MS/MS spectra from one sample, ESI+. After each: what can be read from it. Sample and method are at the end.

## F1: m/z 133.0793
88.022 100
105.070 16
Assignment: Ion C5H13N2S+, likely [M+H]+ of C5H12N2S; structure open. Elutes at 0.1 min.
Assigned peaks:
  88.022 = C3H6NS+ (C2H7N lost)
Possible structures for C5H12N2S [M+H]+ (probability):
  Tetramethylthiourea, CN(C)C(=S)N(C)C (14%)
  N,N'-Diethylthiourea, CCNC(=S)NCC (8%)
  not listed (78%)

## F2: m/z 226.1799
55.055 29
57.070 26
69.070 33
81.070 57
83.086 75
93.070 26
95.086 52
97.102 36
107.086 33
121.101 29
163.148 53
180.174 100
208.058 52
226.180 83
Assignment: Ion formula C13H24NO2+; adduct and structure open. Elutes at 3.6 min.
Assigned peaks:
  226.180 = precursor
  180.174 = C12H22N+ (CH2O2 lost)
  163.148 = C12H19+ (CH5NO2 lost)
  121.101 = C9H13+
  107.086 = C8H11+
  97.102 = C7H13+
  95.086 = C7H11+
  93.070 = C7H9+
  83.086 = C6H11+
  81.070 = C6H9+
  69.070 = C5H9+
  57.070 = C4H9+
  55.055 = C4H7+

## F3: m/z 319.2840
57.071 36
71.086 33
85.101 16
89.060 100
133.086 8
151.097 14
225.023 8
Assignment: Level 2: Triethylene Glycol Monododecyl Ether | C18H38O4 | [M+H]+ | CCCCCCCCCCCCOCCOCCOCCO Chain isomers are possible. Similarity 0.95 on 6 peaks. Elutes at 5.7 min.
Assigned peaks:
  151.097 = C6H15O4+
  85.101 = C6H13+
  71.086 = C5H11+
  57.071 = C4H9+

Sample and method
MS platform: Q Exactive HF
Run type: blank
Dataset: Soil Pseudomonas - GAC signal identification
